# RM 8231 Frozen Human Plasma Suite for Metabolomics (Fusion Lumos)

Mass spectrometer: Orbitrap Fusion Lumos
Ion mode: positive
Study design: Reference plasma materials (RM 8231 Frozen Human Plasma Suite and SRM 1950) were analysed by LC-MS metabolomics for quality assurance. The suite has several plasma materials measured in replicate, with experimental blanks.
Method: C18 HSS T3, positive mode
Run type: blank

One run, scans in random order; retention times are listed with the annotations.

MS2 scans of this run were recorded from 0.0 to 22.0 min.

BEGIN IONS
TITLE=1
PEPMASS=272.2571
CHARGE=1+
57.069 19 C4H9+
62.059 100 C2H8NO+
71.085 12 C5H11+
81.069 5 C6H9+
85.101 5 C6H13+
95.085 5 C7H11+
254.245 7 C16H32NO+
255.230 10
END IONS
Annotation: [M+H]+ of Myristoyl Ethanolamide (C16H33NO2); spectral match. N(CCO)C(=O)CCCCCCCCCCCCC Chain isomers are possible. Elutes at 13.1 min.

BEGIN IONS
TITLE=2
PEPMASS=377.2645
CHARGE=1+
57.069 7 C4H9+
109.100 6 C8H13+
123.079 4 C8H11O+
289.249 37 C18H34NaO+
315.263 12 C20H36NaO+
319.186 6 C17H28NaO4+
319.224 5
331.259 6 C20H36NaO2+
359.254 43 C21H36NaO3+
377.265 100 C21H38NaO4+ precursor
END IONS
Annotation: Ion C21H38NaO4+, likely [M+Na]+ of C21H38O4; structure open. Elutes at 12.8 min.
Possible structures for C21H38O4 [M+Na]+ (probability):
  12% Rioprostil, CCCCC(C)(O)CC=CC1C(O)CC(=O)C1CCCCCCCO
  6% CCCCC(CC)CC(C)=CC1(CC)CC(CC)C(CC(=O)O)OO1
  82% something else

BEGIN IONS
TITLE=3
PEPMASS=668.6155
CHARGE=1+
283.262 100 C18H35O2+
311.293 96 C20H39O2+
668.617 10 C41H82NO5+ precursor
END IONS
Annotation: Tentative composition C41H82NO5+. Elutes at 12.9 min.

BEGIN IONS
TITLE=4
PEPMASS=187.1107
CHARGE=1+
67.054 11 C5H7+
113.018 11
117.069 12 C9H9+
131.084 18 C10H11+
141.013 8
145.100 25 C11H13+
159.079 14 C11H11O+
159.116 13 C12H15+
172.087 10 C12H12O+•
187.111 100 C13H15O+ precursor
END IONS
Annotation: Composition C13H15O+; not identified further. Elutes at 12.9 min.

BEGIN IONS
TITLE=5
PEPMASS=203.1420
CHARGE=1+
91.053 17 C7H7+
105.069 22 C8H9+
119.085 43 C9H11+
133.100 24 C10H13+
143.085 13 C11H11+
147.115 16 C11H15+
157.100 19 C12H13+
170.108 44 C13H14+•
185.131 52 C14H17+
203.142 100 C14H19O+ precursor
END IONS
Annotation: Composition C14H19O+; not identified further. Elutes at 13.0 min.

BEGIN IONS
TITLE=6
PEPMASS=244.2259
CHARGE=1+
57.069 27 C4H9+
62.059 100 C2H8NO+
71.085 11 C5H11+
85.100 5
95.085 7 C7H11+
227.199 6 C14H27O2+
END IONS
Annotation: Putatively N-lauroylethanolamine (C14H29NO2, [M+H]+): C(CCCCCCCCCC)C(=O)NCCO Chain, branch and double-bond positions are not determined. Elutes at 12.8 min.

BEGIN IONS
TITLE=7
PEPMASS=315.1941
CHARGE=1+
145.064 5 C10H9O+
147.080 5 C10H11O+
171.080 7 C12H11O+
187.111 100 C13H15O+
199.111 10 C14H15O+
213.127 9 C15H17O+
227.142 7 C16H19O+
269.189 7 C19H25O+
315.194 30 C20H27O3+ precursor
END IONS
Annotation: Neutral formula C20H26O3 ([M+H]+); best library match 1,4a-dimethyl-9-oxo-7-propan-2-yl-3,4,10,10a-tetrahydro-2H-phenanthrene-1-carboxylic acid, SMILES CC(C)c1ccc2c(c1)C(=O)CC1C(C)(C(=O)O)CCCC21C. Elutes at 12.9 min.

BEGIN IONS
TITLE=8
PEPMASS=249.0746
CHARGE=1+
81.069 24 C6H9+
105.069 24 C8H9+
119.085 24 C9H11+
175.038 55 C10H7O3+
175.074 24 C11H11O2+
193.012 100 C9H5O5+
193.048 68 C10H9O4+
221.043 65 C11H9O5+
221.080 67 C12H13O4+
230.998 43
END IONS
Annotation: Composition C13H13O5+; not identified further. Elutes at 12.7 min.
Possible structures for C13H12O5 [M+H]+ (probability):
  14% ethyl 2-(7-hydroxy-2-oxochromen-4-yl)acetate, CCOC(=O)Cc1cc(=O)oc2cc(O)ccc12
  11% Quadriseptin A, CCOC(=O)Cc1cc(O)cc2oc(=O)ccc12
  3% ethyl 5-formyl-7-methoxy-1-benzofuran-2-carboxylate, CCOC(=O)c1cc2cc(C=O)cc(OC)c2o1
  72% something else

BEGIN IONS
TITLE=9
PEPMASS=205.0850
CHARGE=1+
57.069 13 C4H9+
65.038 10 C5H5+
91.053 5 C7H7+
93.069 5 C7H9+
117.069 6 C9H9+
121.028 20 C7H5O2+
121.039 6
131.084 5 C10H11+
149.022 100 C8H5O3+
177.017 7
END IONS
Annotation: Composition C12H13O3+; not identified further. Class: Benzene and substituted derivatives. Elutes at 12.9 min.

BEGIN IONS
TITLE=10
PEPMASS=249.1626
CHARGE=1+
107.085 21 C8H11+
143.085 22 C11H11+
192.910 21
206.108 22 C16H14+•
219.115 97 C17H15+
219.137 58
220.123 60 C17H16+•
233.153 38
234.139 100 C18H18+•
249.161 65 C19H21+ precursor
END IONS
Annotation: Tentative composition C19H21+. Elutes at 13.3 min.

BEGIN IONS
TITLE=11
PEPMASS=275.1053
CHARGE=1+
95.048 7 C6H7O+
105.033 100 C7H5O+
141.069 7 C11H9+
197.059 51 C13H9O2+
275.106 24 C19H15O2+ precursor
END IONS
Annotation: Composition C19H15O2+; not identified further. Class: Benzene and substituted derivatives. Elutes at 12.9 min.

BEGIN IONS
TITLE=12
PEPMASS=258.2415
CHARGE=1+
57.069 46 C4H9+
62.059 21 C2H8NO+
71.085 17 C5H11+
72.044 24 C3H6NO+
185.028 12
212.237 9 C14H30N+
215.039 20
230.247 100 C14H32NO+
240.231 42 C15H30NO+
258.242 29 C15H32NO2+ precursor
END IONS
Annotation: Ion C15H32NO2+, likely [M+H]+ of C15H31NO2; structure open. Elutes at 13.0 min.

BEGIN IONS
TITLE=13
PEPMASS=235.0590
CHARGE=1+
57.069 45
105.069 15 C8H9+
177.017 17 C9H5O4+
179.033 85 C9H7O4+
179.069 19 C10H11O3+
179.106 23
189.054 18 C11H9O3+
207.028 100 C10H7O5+
207.064 54 C11H11O4+
235.059 17 C12H11O5+ precursor
END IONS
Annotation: Composition C12H11O5+; not identified further. Elutes at 12.7 min.

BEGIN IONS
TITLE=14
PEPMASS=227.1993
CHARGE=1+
55.054 6 C4H7+
57.069 44 C4H9+
67.054 4 C5H7+
71.085 15 C5H11+
73.028 4 C3H5O2+
81.069 6 C6H9+
83.085 4 C6H11+
85.100 6 C6H13+
95.085 9 C7H11+
227.199 100 C14H27O2+ precursor
END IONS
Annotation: Composition C14H27O2+; not identified further. Class: Fatty Acyls. Elutes at 13.1 min.
Possible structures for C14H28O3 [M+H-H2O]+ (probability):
  30% 2-hydroxyethyl dodecanoate, CCCCCCCCCCCC(=O)OCCO
  70% something else

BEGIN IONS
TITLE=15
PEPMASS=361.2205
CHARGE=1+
57.069 7 C4H9+ from *CCCC
129.017 100 C5H5O4+
139.001 7
157.012 6 C6H5O5+
185.080 30 C9H13O4+
END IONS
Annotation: Tributyl citrate, C18H32O7, [M+H]+, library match (level 2). SMILES CCCCOC(=O)CC(O)(CC(=O)OCCCC)C(=O)OCCCC. Elutes at 12.8 min.

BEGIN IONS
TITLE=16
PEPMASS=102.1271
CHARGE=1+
55.054 12 C4H7+
56.049 43
57.069 11 C4H9+
58.065 42 C3H8N+
59.072 10
60.080 74 C3H10N+
74.059 13
74.096 16 C4H12N+
76.030 14
102.127 100 C6H16N+ precursor
END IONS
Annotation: Composition C6H16N+; not identified further. Class: Organonitrogen compounds. Elutes at 12.9 min.

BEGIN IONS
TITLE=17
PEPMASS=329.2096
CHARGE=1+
171.080 8 C12H11O+
187.111 100 C13H15O+
199.111 8 C14H15O+
213.127 11 C15H17O+
227.142 9 C16H19O+
269.189 10
297.045 6
329.209 6 C21H29O3+ precursor
END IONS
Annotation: Composition C21H29O3+; not identified further. Elutes at 13.2 min.

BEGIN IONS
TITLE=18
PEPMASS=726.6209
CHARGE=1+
58.065 7 C3H8N+
95.085 6 C7H11+
144.101 12 C7H14NO2+
236.148 100 C10H22NO5+
456.368 7
470.383 11
474.375 14 C26H52NO6+
488.393 37 C27H54NO6+
552.913 5
726.620 41 C43H84NO7+ precursor
END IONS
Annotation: [M+H]+ of DGTS 33:0, C43H83NO7 (rule-based lipid annotation). Elutes at 13.7 min.

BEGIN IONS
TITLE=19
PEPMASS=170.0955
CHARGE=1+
65.038 6 C5H5+
92.049 43 C6H6N+ from *Nc1ccccc1
93.056 72 C6H7N+•
152.061 4
153.069 5 C12H9+
155.084 13
170.095 100 C12H12N+ precursor
END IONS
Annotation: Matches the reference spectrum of Diphenylamine. Formula C12H11N, ion [M+H]+, structure c1ccc(Nc2ccccc2)cc1. Elutes at 13.0 min.

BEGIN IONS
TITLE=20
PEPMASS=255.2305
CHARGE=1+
55.054 8 C4H7+
57.069 42 C4H9+
67.054 8 C5H7+
69.069 13 C5H9+
71.085 16 C5H11+
95.084 9 C7H11+
211.026 9
227.021 22
241.037 11
255.231 100 C16H31O2+ precursor
END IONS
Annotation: Composition C16H31O2+; not identified further. Class: Fatty Acyls. Elutes at 13.5 min.
Possible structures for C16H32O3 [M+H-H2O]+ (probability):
  26% 2-hydroxyethyl tetradecanoate, CCCCCCCCCCCCCC(=O)OCCO
  74% something else

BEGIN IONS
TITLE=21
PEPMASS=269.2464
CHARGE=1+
55.054 29 C4H7+
69.069 100 C5H9+
81.069 33 C6H9+
83.085 36 C6H11+
95.085 45 C7H11+
107.085 25 C8H11+
109.100 91 C8H13+
121.100 24 C9H13+
123.116 49 C9H15+
145.064 38
END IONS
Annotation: Ion C17H33O2+, likely [M+H]+ of C17H32O2; structure open. Elutes at 12.9 min.
Possible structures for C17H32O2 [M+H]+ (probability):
  16% CC(O)CC1C(C)(O)CCC2C(C)(C)CCCC21C
  84% something else

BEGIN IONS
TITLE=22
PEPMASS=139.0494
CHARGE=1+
60.957 7
93.044 57 C5H5N2+
93.069 8
95.059 9 C5H7N2+
97.007 13
97.064 10
111.022 43
121.039 100 C6H5N2O+
125.038 26
139.051 20 C6H7N2O2+ precursor
END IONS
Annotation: Ion C6H7N2O2+, likely [M+H]+ of C6H6N2O2; structure open. Elutes at 13.3 min.
Possible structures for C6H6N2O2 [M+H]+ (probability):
  19% Urocanic acid, O=C(O)C=Cc1cnc[nH]1
  11% 1H-1,4-diazepine-6-carboxylic acid, O=C(O)C1=CNC=CN=C1
  5% 2-(1H-pyrimidin-6-ylidene)acetic acid, O=C(O)C=C1C=CN=CN1
  65% something else

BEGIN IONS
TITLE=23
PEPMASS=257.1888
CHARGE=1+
57.069 5 C4H9+
88.075 4
159.116 3 C12H15+
169.100 8 C13H13+
187.110 12 C13H15O+
224.154 7 C17H20+•
227.141 12 C16H19O+
239.178 14 C18H23+
242.165 7 C17H22O+•
257.189 100 C18H25O+ precursor
END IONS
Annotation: Ion C18H25O+, likely [M+H]+ of C18H24O; structure open. Elutes at 13.5 min.
Possible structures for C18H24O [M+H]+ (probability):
  11% 4,6,6,7,8,8-hexamethyl-2,7-dihydro-1H-as-indacen-3-one, Cc1cc2c(c3c1C(=O)CC3)C(C)(C)C(C)C2(C)C
  5% CC1Cc2cc3c(cc2C1=O)C(C)(C)CCC3(C)C
  84% something else

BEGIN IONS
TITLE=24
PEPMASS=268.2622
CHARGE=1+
57.069 22 C4H9+
69.069 5 C5H9+
71.085 13 C5H11+
81.069 9 C6H9+
85.101 5 C6H13+
95.085 11 C7H11+
109.100 5 C8H13+
208.031 17
236.062 14
268.262 100 C17H34NO+ precursor
END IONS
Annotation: Composition C17H34NO+; not identified further. Elutes at 12.7 min.

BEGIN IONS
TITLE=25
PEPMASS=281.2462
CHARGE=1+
91.054 21 C7H7+
95.085 19 C7H11+
107.085 19 C8H11+
131.085 100 C10H11+
147.080 17
220.124 20
220.906 18
234.139 26
249.162 23
266.997 27
END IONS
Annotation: Composition C18H33O2+; not identified further. Elutes at 13.3 min.

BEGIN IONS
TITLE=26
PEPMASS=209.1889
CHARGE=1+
55.054 6 C4H7+
57.069 100 C4H9+
67.054 8 C5H7+
69.069 7 C5H9+
84.959 19
85.064 42 C5H9O+
109.100 18 C8H13+
135.116 5 C10H15+
194.108 6
209.189 8 C14H25O+ precursor
END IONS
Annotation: Composition C14H25O+; not identified further. Elutes at 12.9 min.
Possible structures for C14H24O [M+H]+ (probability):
  21% 7,11-dimethyldodeca-6,10-dien-5-one, CCCCC(=O)C=C(C)CCC=C(C)C
  3% 2,6,10-trimethylundeca-5,9-dien-4-one, CC(C)=CCCC(C)=CC(=O)CC(C)C
  76% something else

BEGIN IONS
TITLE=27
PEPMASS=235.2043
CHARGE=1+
57.069 83 C4H9+
67.054 12 C5H7+
81.069 16 C6H9+
95.048 11 C6H7O+
95.085 11 C7H11+
109.101 8 C8H13+
151.110 11 C10H15O+
176.916 9
179.105 40
235.204 100 C16H27O+ precursor
END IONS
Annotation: Ion C16H27O+, likely [M+H]+ of C16H26O; structure open. Elutes at 13.8 min.

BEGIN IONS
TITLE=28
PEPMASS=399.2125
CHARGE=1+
57.069 16 C4H9+
64.977 5
95.085 6 C7H11+
109.100 8 C8H13+
171.004 15
189.015 10 C8H6NaO4+
299.232 7 C19H32NaO+
315.155 69
363.249 5
399.213 100 C22H32NaO5+ precursor
END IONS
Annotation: Composition C22H32NaO5+; not identified further. Elutes at 13.0 min.
Possible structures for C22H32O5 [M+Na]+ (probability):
  11% CC1(CCCC(=O)O)CCC(O)(c2cccc(OC3CCCCO3)c2)CC1
  89% something else

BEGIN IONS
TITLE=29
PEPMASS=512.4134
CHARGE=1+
57.069 9 C4H9+
71.085 5 C5H11+
89.059 100 C4H9O2+
133.085 74 C6H13O3+
177.111 19 C8H17O4+
221.136 4 C10H21O5+
327.200 44 C14H31O8+
END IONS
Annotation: Ion C26H58NO8+, likely [M+NH4]+ of C26H54O8; structure open. Class: Organooxygen compounds. Elutes at 13.1 min.
Possible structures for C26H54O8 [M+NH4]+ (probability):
  30% Dodecylheptaglycol, CCCCCCCCCCCCOCCOCCOCCOCCOCCOCCOCCO
  5% CCCCCCCCCCC(C)OCCOCCOCCOCCOCCOCCOCCO (in silico)
  65% something else

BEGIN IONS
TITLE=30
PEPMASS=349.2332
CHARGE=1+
84.959 18
95.085 13 C7H11+
109.101 13 C8H13+
123.080 15 C8H11O+
123.116 12 C9H15+
137.095 15 C9H13O+
247.058 11
289.212 22 C17H30NaO2+
291.155 14 C15H24NaO4+
349.234 100 C19H34NaO4+ precursor
END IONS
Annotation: Composition C19H34NaO4+; not identified further. This ion alone may not settle the call. Elutes at 12.7 min.

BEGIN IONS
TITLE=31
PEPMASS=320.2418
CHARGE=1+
55.054 10 C4H7+
57.069 5 C4H9+
59.048 6 C3H7O+
69.069 73 C5H9+
71.085 5 C5H11+
98.983 14
111.116 100 C8H15+
129.126 37 C8H17O+
199.168 10 C12H23O2+
231.157 5 C12H23O4+
END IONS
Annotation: Composition C16H34NO5+; not identified further. Elutes at 12.8 min.

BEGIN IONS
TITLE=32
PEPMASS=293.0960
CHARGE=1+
123.023 100 C7H4FO+
197.059 14 C13H9O2+
293.096 21 C19H14FO2+ precursor
END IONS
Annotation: Ion C19H14FO2+, likely [M+H]+ of C19H13FO2; structure open. Class: Benzene and substituted derivatives. Elutes at 12.9 min.
Possible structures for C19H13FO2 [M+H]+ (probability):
  26% (2-fluorophenyl)-(4-phenoxyphenyl)methanone, O=C(c1ccc(Oc2ccccc2)cc1)c1ccccc1F
  8% (4-fluorophenyl)-(4-phenoxyphenyl)methanone, O=C(c1ccc(F)cc1)c1ccc(Oc2ccccc2)cc1
  66% something else

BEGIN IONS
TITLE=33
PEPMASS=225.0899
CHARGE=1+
95.049 19 C6H7O+
105.033 100 C7H5O+
165.069 46 C13H9+
197.095 86 C14H13O+
225.090 10 C15H13O2+ precursor
END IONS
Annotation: Composition C15H13O2+; not identified further. Elutes at 12.7 min.

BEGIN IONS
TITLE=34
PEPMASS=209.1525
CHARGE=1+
84.959 55
91.053 44 C7H7+
93.069 100 C7H9+
95.048 17 C6H7O+
165.069 18
166.076 18
179.084 16
181.048 22
181.100 16
209.153 47 C13H21O2+ precursor
END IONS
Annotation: Composition C13H21O2+; not identified further. Elutes at 12.8 min.
Possible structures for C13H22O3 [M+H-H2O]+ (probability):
  25% Methyl dihydrojasmonate, CCCCCC1C(=O)CCC1CC(=O)OC
  75% something else

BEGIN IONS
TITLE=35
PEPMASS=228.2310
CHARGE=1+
55.054 5 C4H7+
57.069 18 C4H9+
71.085 5 C5H11+
72.044 4 C3H6NO+
83.085 4 C6H11+
88.075 7 C4H10NO+
116.106 6 C6H14NO+
185.029 3
219.787 4
228.231 100 C14H30NO+ precursor
END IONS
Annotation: Ion C14H30NO+, likely [M+H]+ of C14H29NO; structure open. Elutes at 13.1 min.
Possible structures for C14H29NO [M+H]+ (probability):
  30% NN-Dimethyllauramide, CCCCCCCCCCCC(=O)N(C)C
  14% Tetradecanamide, CCCCCCCCCCCCCC(N)=O
  56% something else
